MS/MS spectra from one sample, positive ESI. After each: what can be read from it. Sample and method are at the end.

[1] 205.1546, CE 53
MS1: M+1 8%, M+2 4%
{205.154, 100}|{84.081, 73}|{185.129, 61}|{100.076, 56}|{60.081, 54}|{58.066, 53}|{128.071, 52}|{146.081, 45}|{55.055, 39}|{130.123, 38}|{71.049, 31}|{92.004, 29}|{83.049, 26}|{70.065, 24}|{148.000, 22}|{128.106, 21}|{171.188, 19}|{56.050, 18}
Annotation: Composition C9H21N2O3+; not identified further. (p = 0.99). tR 1032 s.
Fragment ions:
  55.055 C4H7+
  56.050 C3H6N+
  58.066 C3H8N+
  60.081 C3H10N+
  70.065 C4H8N+
  71.049 C4H7O+
  83.049 C5H7O+
  84.081 C5H10N+
  100.076 C5H10NO+
  128.071 C6H10NO2+ (C3H11NO lost)
  128.106 C7H14NO+ (C2H7NO2 lost)
  130.123 C7H16NO+ (C2H5NO2 lost)
  146.081 C6H12NO3+ (C3H9N lost)
  205.154 C9H21N2O3+ precursor

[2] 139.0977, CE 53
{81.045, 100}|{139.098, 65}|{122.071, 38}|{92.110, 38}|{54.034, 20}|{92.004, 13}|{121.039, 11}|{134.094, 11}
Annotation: Composition C6H11N4+; not identified further. Likely class: Diazines. (p = 1.00). tR 1116 s.
Fragment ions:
  54.034 C3H4N+ (C3H7N3 lost)
  81.045 C4H5N2+ (C2H6N2 lost)
  122.071 C6H8N3+ (NH3 lost)
  139.098 C6H11N4+ precursor

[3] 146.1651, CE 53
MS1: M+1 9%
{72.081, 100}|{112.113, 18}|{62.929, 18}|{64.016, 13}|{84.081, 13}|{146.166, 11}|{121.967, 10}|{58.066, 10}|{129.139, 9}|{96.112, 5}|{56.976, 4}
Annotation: spermidine, C7H19N3, [M+H]+, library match (level 2). SMILES NCCCCNCCCN. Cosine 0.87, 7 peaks. tR 996 s.
Fragment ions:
  58.066 C3H8N+ (C4H12N2 lost)
  72.081 C4H10N+ from *CCCCN
  129.139 C7H17N2+ (NH3 lost)
  146.166 C7H20N3+ precursor

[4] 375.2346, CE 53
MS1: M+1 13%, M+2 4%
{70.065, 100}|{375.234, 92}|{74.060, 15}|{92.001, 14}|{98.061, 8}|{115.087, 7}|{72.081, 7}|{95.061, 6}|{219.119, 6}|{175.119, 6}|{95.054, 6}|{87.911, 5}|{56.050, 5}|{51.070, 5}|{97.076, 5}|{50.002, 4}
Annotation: C15H31N6O5+; most likely C15H30N6O5 as [M+H]+. No structure assigned. (p = 0.92). tR 997 s.
Fragment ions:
  50.002 C3N+
  56.050 C3H6N+
  70.065 C4H8N+
  72.081 C4H10N+
  74.060 C3H8NO+
  92.001 C4N2O+•
  95.061 C5H7N2+
  97.076 C5H9N2+
  98.061 C5H8NO+
  115.087 C5H11N2O+
  175.119 C6H15N4O2+
  375.234 C15H31N6O5+ precursor

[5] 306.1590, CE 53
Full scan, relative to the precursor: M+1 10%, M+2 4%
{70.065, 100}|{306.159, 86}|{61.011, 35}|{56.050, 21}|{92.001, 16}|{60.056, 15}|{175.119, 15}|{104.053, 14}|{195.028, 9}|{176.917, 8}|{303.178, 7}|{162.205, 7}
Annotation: C11H24N5O3S+; most likely C11H23N5O3S as [M+H]+. No structure assigned. (p = 0.95). tR 971 s.
Fragment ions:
  56.050 C3H6N+
  61.011 C2H5S+
  70.065 C4H8N+
  92.001 C4N2O+•
  104.053 C4H10NS+
  175.119 C6H15N4O2+
  306.159 C11H24N5O3S+ precursor
Structure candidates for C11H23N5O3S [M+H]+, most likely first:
  methionylarginine, CSCCC(N)C(=O)NC(CCCNC(=N)N)C(=O)O: 0.20
  Arginylmethionine, CSCCC(NC(=O)C(N)CCCNC(=N)N)C(=O)O: 0.10
  not listed: 0.70

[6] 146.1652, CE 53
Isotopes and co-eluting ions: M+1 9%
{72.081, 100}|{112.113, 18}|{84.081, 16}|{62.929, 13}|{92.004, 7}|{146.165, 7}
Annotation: C7H20N3+; most likely C7H19N3 as [M+H]+. No structure assigned. (p = 0.97). tR 974 s.
Fragment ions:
  72.081 C4H10N+ (C3H10N2 lost)
  146.165 C7H20N3+ precursor
Structure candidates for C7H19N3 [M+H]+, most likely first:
  spermidine, NCCCCNCCCN: 0.13
  not listed: 0.87

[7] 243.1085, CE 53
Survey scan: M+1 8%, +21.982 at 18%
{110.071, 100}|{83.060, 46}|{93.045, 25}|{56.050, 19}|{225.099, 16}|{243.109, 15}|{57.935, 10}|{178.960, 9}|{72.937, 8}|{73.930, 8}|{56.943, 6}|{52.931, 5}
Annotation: Composition C9H15N4O4+; not identified further. Likely class: Carboxylic acids and derivatives. (p = 1.00). tR 1061 s.
Fragment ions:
  56.050 C3H6N+
  83.060 C4H7N2+
  93.045 C5H5N2+
  110.071 C5H8N3+
  225.099 C9H13N4O3+ (H2O lost)
  243.109 C9H15N4O4+ precursor

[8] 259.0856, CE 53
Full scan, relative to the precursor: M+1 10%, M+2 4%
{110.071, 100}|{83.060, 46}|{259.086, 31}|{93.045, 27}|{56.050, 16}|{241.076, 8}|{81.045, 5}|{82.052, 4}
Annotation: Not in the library, but it fragments like Ser-His (NC(CO)C(=O)NC(Cc1cnc[nH]1)C(=O)O) offset by +15.9772 = +S -O. So [M+H]+ of C9H14N4O3S. The scaffold is a hypothesis. tR 961 s.
Fragment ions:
  56.050 C3H6N+
  81.045 C4H5N2+
  83.060 C4H7N2+
  93.045 C5H5N2+
  110.071 C5H8N3+
  241.076 C9H13N4O2S+ (H2O lost)
  259.086 C9H15N4O3S+ precursor

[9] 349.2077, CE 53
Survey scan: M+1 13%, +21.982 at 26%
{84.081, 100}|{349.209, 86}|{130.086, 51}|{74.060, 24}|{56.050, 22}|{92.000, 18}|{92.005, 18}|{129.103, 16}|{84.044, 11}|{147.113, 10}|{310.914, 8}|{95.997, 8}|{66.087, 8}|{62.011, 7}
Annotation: C14H29N4O6+; most likely C14H28N4O6 as [M+H]+. No structure assigned. (p = 0.94). tR 1087 s.
Fragment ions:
  56.050 C3H6N+
  74.060 C3H8NO+
  84.044 C4H6NO+
  84.081 C5H10N+
  92.000 C4N2O+•
  129.103 C6H13N2O+
  130.086 C6H12NO2+
  147.113 C6H15N2O2+
  349.209 C14H29N4O6+ precursor
Structure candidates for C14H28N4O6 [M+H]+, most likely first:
  Thr-Thr-Lys, CC(O)C(N)C(=O)NC(C(=O)NC(CCCCN)C(=O)O)C(C)O: 0.47
  Thr-Lys-Thr, CC(O)C(N)C(=O)NC(CCCCN)C(=O)NC(C(=O)O)C(C)O: 0.04
  not listed: 0.49

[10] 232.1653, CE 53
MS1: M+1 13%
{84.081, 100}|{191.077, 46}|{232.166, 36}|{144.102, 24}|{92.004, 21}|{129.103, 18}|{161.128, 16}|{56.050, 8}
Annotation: C10H22N3O3+; most likely C10H21N3O3 as [M+H]+. No structure assigned. (p = 0.95). tR 1022 s.
Fragment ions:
  56.050 C3H6N+
  84.081 C5H10N+
  129.103 C6H13N2O+
  144.102 C7H14NO2+ (C3H8N2O lost)
  161.128 C7H17N2O2+ (C3H5NO lost)
  232.166 C10H22N3O3+ precursor
Structure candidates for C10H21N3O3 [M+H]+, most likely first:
  COC(=O)C(CCCCN)NC(=O)C(C)N (in silico): 0.18
  not listed: 0.82

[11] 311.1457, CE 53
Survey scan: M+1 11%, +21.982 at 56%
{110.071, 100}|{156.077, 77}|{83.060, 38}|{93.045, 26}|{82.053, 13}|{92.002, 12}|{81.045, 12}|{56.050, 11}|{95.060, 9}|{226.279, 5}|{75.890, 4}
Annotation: Composition C12H19N6O4+; not identified further. (p = 0.96). tR 971 s.
Fragment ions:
  56.050 C3H6N+
  81.045 C4H5N2+
  83.060 C4H7N2+
  93.045 C5H5N2+
  95.060 C5H7N2+
  110.071 C5H8N3+
  156.077 C6H10N3O2+

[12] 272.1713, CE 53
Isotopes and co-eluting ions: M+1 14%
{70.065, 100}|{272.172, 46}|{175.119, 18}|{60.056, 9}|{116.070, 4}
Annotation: C11H22N5O3+; most likely C11H21N5O3 as [M+H]+. No structure assigned. (p = 0.97). tR 1019 s.
Fragment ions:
  70.065 C4H8N+
  116.070 C5H10NO2+
  175.119 C6H15N4O2+ (C5H7NO lost)
  272.172 C11H22N5O3+ precursor
Structure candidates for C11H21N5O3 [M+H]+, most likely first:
  NC(N)=NCCCC(N)C(=O)N1CCCC1C(=O)O: 0.40
  Prolylarginine, N=C(N)NCCCC(NC(=O)C1CCCN1)C(=O)O: 0.07
  not listed: 0.53

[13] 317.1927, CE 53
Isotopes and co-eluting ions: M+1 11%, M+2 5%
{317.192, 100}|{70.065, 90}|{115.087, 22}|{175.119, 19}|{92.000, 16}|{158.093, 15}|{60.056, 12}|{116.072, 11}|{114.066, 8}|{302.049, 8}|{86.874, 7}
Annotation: C12H25N6O4+; most likely C12H24N6O4 as [M+H]+. No structure assigned. (p = 0.97). tR 1042 s.
Fragment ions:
  70.065 C4H8N+
  92.000 C4N2O+•
  114.066 C4H8N3O+
  115.087 C5H11N2O+
  116.072 C5H10NO2+
  158.093 C6H12N3O2+
  175.119 C6H15N4O2+
  317.192 C12H25N6O4+ precursor
Structure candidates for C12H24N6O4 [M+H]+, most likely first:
  alanylalanylarginine, CC(N)C(=O)NC(C)C(=O)NC(CCCN=C(N)N)C(=O)O: 0.39
  not listed: 0.61

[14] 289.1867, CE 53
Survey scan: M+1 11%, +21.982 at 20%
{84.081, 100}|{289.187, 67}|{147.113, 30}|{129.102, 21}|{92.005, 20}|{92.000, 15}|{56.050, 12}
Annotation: C12H25N4O4+; most likely C12H24N4O4 as [M+H]+. No structure assigned. (p = 0.94). tR 1067 s.
Fragment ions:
  56.050 C3H6N+
  84.081 C5H10N+
  92.000 C4N2O+•
  129.102 C6H13N2O+
  147.113 C6H15N2O2+
  289.187 C12H25N4O4+ precursor
Structure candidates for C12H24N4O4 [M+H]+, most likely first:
  alanylalanyllysine, CC(N)C(=O)NC(C)C(=O)NC(CCCCN)C(=O)O: 0.42
  not listed: 0.58

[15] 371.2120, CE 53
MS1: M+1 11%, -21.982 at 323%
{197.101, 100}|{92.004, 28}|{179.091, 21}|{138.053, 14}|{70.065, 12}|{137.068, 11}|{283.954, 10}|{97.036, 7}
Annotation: Composition C12H28N8NaO4+; not identified further. Likely class: Carboxylic acids and derivatives. (p = 0.98). tR 990 s.
Fragment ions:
  70.065 C4H8N+
  137.068 C5H10N2NaO+
  179.091 C6H12N4NaO+
  197.101 C6H14N4NaO2+

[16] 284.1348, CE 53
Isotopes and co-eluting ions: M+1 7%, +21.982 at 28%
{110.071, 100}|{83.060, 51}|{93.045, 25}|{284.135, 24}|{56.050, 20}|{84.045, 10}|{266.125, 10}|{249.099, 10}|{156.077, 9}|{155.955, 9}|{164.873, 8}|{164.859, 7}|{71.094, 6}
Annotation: C11H18N5O4+; most likely C11H17N5O4 as [M+H]+. No structure assigned. (p = 0.97). tR 1054 s.
Fragment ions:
  56.050 C3H6N+
  83.060 C4H7N2+
  84.045 C4H6NO+
  93.045 C5H5N2+
  110.071 C5H8N3+
  156.077 C6H10N3O2+
  249.099 C11H13N4O3+ (H2O + NH3 lost)
  266.125 C11H16N5O3+ (H2O lost)
  284.135 C11H18N5O4+ precursor
Structure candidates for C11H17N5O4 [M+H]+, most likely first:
  Histidylglutamine, NC(=O)CCC(NC(=O)C(N)Cc1c[nH]cn1)C(=O)O: 0.45
  not listed: 0.55

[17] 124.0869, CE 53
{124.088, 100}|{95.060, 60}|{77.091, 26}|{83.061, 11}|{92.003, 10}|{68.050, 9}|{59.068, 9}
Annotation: Composition C6H10N3+; not identified further. May be an in-source fragment. (p = 1.00). tR 981 s.
Fragment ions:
  68.050 C4H6N+ (C2H4N2 lost)
  83.061 C4H7N2+ (C2H3N lost)
  95.060 C5H7N2+ (CH3N lost)
  124.088 C6H10N3+ precursor

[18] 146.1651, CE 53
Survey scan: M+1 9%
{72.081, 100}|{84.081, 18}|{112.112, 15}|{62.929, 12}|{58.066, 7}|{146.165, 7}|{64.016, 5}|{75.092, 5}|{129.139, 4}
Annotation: C7H19N3, seen as [M+H]+. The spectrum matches spermidine, NCCCCNCCCN (MSI level 2). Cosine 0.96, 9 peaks. tR 1019 s.
Fragment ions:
  58.066 C3H8N+ (C4H12N2 lost)
  72.081 C4H10N+ from *CCCCN
  75.092 C3H11N2+ (C4H9N lost)
  129.139 C7H17N2+ (NH3 lost)
  146.165 C7H20N3+ precursor

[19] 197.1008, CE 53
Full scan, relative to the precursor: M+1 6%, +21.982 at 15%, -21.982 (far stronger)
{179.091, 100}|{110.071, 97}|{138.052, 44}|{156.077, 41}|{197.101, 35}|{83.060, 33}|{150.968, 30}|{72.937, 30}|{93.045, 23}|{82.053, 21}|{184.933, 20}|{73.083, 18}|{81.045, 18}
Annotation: C6H14N4NaO2+; most likely C6H14N4O2 as [M+Na]+. No structure assigned. (p = 0.96). tR 987 s.
Fragment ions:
  81.045 C4H5N2+
  83.060 C4H7N2+
  93.045 C5H5N2+
  110.071 C5H8N3+ (CH6NNaO2 lost)
  138.052 C5H9NNaO2+ (CH5N3 lost)
  156.077 C6H10N3O2+ (H4NNa lost)
  179.091 C6H12N4NaO+ (H2O lost)
  197.101 C6H14N4NaO2+ precursor
Structure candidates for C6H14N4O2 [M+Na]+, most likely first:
  Arginine, NC(N)=NCCCC(N)C(=O)O: 0.47
  not listed: 0.53

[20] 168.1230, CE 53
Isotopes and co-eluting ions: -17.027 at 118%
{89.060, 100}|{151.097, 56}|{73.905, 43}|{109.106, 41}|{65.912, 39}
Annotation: Composition C6H18NO4+; not identified further. (p = 0.98). tR 1260 s.
Fragment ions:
  89.060 C4H9O2+ (C2H9NO2 lost)
  151.097 C6H15O4+ (NH3 lost)
Structure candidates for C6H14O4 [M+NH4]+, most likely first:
  Triethylene glycol, OCCOCCOCCO: 0.37
  not listed: 0.63

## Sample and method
Acquired on: Thermo Q Exactive Orbitrap
Run type: pooled QC
Run details: chromatography: HILIC; Merck SeQuant ZIC-HILIC (150 x 2.1 mm, 5 µm); material: Duodenum
Title: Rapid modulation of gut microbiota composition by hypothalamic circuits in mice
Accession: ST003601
